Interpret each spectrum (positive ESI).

spec = Spectrum(id="S1", precursor_charge="1+", precursor_mz=261.1248, mz_array=np.array([68.0493, 70.0649, 86.0599, 86.0963, 91.0543, 98.0598, 107.0491, 114.0550, 120.0808, 136.0759]), intensity_array=np.array([17, 41, 32, 11, 5, 13, 17, 18, 100, 30]), annotation=["C4H6N+", "C4H8N+", "C4H8NO+", "C5H12N+", "C7H7+", "C5H8NO+", "C7H7O+", "C5H8NO2+", "C8H10N+", "C8H10NO+"])
ID: Ion C14H17N2O3+, likely [M+H]+ of C14H16N2O3; structure open. Likely class: Carboxylic acids and derivatives. Observed at 262 s.
Structure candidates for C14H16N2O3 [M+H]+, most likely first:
cyclo(Phe-4-Hyp), O=C1C(Cc2ccccc2)N=C(O)C2CC(O)CN12 0.30
cyclo(tyrosyl-prolyl), O=C1NC(Cc2ccc(O)cc2)C(=O)N2CCCC12 0.27
cyclo(-L-Phe-D-6-Hyp), O=C1C(Cc2ccccc2)N=C(O)C2(O)CCCN12 0.09
O=C1NC(Cc2ccccc2)C(=O)N2CCC(O)C12 0.03
other 0.31

spec = Spectrum(id="S2", precursor_charge="1+", precursor_mz=166.1226, mz_array=np.array([55.0540, 56.0493, 57.0333, 69.0332, 79.0539, 80.0492, 82.0648, 110.0962, 134.0963, 166.1227]), intensity_array=np.array([83, 22, 29, 72, 26, 33, 71, 54, 100, 74]), annotation=["C4H7+", "C3H6N+", "C3H5O+", "C4H5O+", "C6H7+", "C5H6N+", "C5H8N+", "C7H12N+", "C9H12N+", "precursor"])
ID: The ion is C10H16NO+. Observed at 264 s.

spec = Spectrum(id="S3", precursor_charge="1+", precursor_mz=338.2441, mz_array=np.array([70.0650, 107.0601, 124.0868, 125.0707, 144.0808, 166.0974, 179.1181, 184.1084, 320.2341, 338.2442]), intensity_array=np.array([8, 14, 15, 17, 24, 100, 10, 17, 12, 20]), annotation=["C4H8N+", "C6H7N2+", "C6H10N3+", "C6H9N2O+", "C10H10N+", "C8H12N3O+", "C10H15N2O+", "C8H14N3O2+", "", "precursor"])
ID: Ion C18H32N3O3+, likely [M+H]+ of C18H31N3O3; structure open. Observed at 260 s.

spec = Spectrum(id="S4", precursor_charge="1+", precursor_mz=402.2240, mz_array=np.array([72.0806, 84.0442, 86.0963, 102.0549, 132.1015, 144.0654, 172.0608, 231.1706, 245.8093]), intensity_array=np.array([100, 11, 7, 8, 4, 4, 6, 12, 2]), annotation=["C4H10N+", "C4H6NO+", "C5H12N+", "C4H8NO2+", "C6H14NO2+", "", "C7H10NO4+", "C11H23N2O3+", ""])
ID: Ion C18H32N3O7+, likely [M+H]+ of C18H31N3O7; structure open. Observed at 262 s.

spec = Spectrum(id="S5", precursor_charge="1+", precursor_mz=239.1278, mz_array=np.array([55.9341, 81.0695, 89.0595, 94.0286, 95.0857, 109.0764, 113.0963, 125.0602, 141.0543, 153.0546]), intensity_array=np.array([9, 7, 15, 15, 10, 7, 10, 11, 18, 100]), annotation=["", "C6H9+", "C4H9O2+", "", "C7H11+", "", "C7H13O+", "C7H9O2+", "C7H9O3+", "C8H9O3+"])
ID: Ion C13H19O4+, likely [M+H]+ of C13H18O4; structure open. Observed at 258 s.

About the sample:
Organism or sample type: Amycolatopsis japonicum
MS platform: Orbitrap ID-X
Preparation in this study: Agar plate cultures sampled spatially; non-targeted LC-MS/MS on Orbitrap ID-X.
Setting: agar plate
Genotype: EDDS gene deletion mutant
Title: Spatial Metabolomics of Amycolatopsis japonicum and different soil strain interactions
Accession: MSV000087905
